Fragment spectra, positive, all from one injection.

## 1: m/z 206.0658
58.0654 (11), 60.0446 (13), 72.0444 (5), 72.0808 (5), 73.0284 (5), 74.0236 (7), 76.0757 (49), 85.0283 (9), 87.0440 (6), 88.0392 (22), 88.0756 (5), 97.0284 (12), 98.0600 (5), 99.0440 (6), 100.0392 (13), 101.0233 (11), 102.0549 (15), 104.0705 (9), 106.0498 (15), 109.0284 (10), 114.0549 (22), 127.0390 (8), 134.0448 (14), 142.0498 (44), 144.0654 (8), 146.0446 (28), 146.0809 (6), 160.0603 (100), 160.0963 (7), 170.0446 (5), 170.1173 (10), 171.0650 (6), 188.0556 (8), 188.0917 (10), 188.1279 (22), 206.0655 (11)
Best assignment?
C7H12NO6+; most likely C7H11NO6 as [M+H]+. No structure assigned. Likely class: Carboxylic acids and derivatives. Confidence 0.96. RT 0.4 min.
Assigned peaks: 206.0655 C7H12NO6+ (precursor) | 188.0556 C7H10NO5+ (H2O lost) | 170.0446 C7H8NO4+ (2 H2O lost) | 160.0603 C6H10NO4+ (CH2O2 lost) | 146.0446 C5H8NO4+ (C2H4O2 lost) | 144.0654 C6H10NO3+ (CH2O3 lost) | 142.0498 C6H8NO3+ (CH2O2 + H2O lost) | 134.0448 C4H8NO4+ (C3H4O2 lost) | 127.0390 C6H7O3+ (CH5NO3 lost) | 114.0549 C5H8NO2+ (C2H4O4 lost) | 109.0284 C6H5O2+ (CH7NO4 lost) | 106.0498 C3H8NO3+ (C4H4O3 lost) | 104.0705 C4H10NO2+ (C3H2O4 lost) | 102.0549 C4H8NO2+ (C3H4O4 lost) | 101.0233 C4H5O3+ (C3H7NO3 lost) | 100.0392 C4H6NO2+ (C3H6O4 lost) | 99.0440 C5H7O2+ (C2H5NO4 lost) | 98.0600 C5H8NO+ (C2H4O5 lost) | 97.0284 C5H5O2+ (C2H7NO4 lost) | 88.0756 C4H10NO+ (C3H2O5 lost) | 88.0392 C3H6NO2+ (C4H6O4 lost) | 87.0440 C4H7O2+ (C3H5NO4 lost) | 85.0283 C4H5O2+ (C3H7NO4 lost) | 76.0757 C3H10NO+ (C4H2O5 lost) | 74.0236 C2H4NO2+ (C5H8O4 lost) | 73.0284 C3H5O2+ (C4H7NO4 lost) | 72.0808 C4H10N+ (C3H2O6 lost) | 72.0444 C3H6NO+ (C4H6O5 lost) | 60.0446 C2H6NO+ (C5H6O5 lost) | 58.0654 C3H8N+ (C4H4O6 lost)

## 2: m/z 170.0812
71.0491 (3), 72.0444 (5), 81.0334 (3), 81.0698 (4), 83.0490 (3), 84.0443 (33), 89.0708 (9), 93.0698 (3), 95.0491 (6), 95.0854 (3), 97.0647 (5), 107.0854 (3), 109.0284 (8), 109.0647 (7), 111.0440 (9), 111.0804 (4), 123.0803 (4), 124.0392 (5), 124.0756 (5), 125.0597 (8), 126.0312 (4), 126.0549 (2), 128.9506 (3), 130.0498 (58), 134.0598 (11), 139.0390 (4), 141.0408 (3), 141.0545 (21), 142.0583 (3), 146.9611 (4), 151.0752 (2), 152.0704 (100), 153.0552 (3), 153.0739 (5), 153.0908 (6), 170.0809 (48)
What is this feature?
Composition C8H12NO3+; not identified further. Confidence 1.00. RT 0.4 min.
Assigned peaks: 170.0809 C8H12NO3+ (precursor) | 152.0704 C8H10NO2+ (H2O lost) | 141.0545 C7H9O3+ (CH3N lost) | 139.0390 C7H7O3+ (CH5N lost) | 134.0598 C8H8NO+ (2 H2O lost) | 130.0498 C5H8NO3+ (C3H4 lost) | 125.0597 C7H9O2+ (CH3NO lost) | 124.0756 C7H10NO+ (CH2O2 lost) | 124.0392 C6H6NO2+ (C2H6O lost) | 111.0804 C7H11O+ (CHNO2 lost) | 111.0440 C6H7O2+ (C2H5NO lost) | 109.0647 C7H9O+ (CH3NO2 lost) | 109.0284 C6H5O2+ (C2H7NO lost) | 97.0647 C6H9O+ (C2H3NO2 lost) | 95.0491 C6H7O+ (C2H5NO2 lost) | 84.0443 C4H6NO+ (C4H6O2 lost) | 81.0698 C6H9+ (C2H3NO3 lost) | 72.0444 C3H6NO+ (C5H6O2 lost)

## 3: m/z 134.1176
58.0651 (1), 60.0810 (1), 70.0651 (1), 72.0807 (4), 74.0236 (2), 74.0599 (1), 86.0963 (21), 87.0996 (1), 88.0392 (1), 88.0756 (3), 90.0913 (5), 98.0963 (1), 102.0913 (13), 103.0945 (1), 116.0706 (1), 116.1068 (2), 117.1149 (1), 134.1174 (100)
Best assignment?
Composition C6H16NO2+; not identified further. Confidence 1.00. RT 0.3 min.
Assigned peaks: 134.1174 C6H16NO2+ (precursor) | 116.1068 C6H14NO+ (H2O lost) | 102.0913 C5H12NO+ (CH4O lost) | 90.0913 C4H12NO+ (C2H4O lost) | 88.0756 C4H10NO+ (C2H6O lost) | 86.0963 C5H12N+ (CH4O2 lost) | 74.0599 C3H8NO+ (C3H8O lost) | 72.0807 C4H10N+ (C2H6O2 lost) | 70.0651 C4H8N+ (C2H8O2 lost)

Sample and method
Source given for the study: built environment
Mass spectrometer: Q Exactive
Study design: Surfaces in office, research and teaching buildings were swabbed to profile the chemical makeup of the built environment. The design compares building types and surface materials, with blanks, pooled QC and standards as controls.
Extract: 50% ethanol
Setting: teaching building
Surface location: Female Statue
Method: C18 positive ESI Q Exactive Plus
Material: wood surface swab
Title: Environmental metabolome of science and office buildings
Tags: built environment
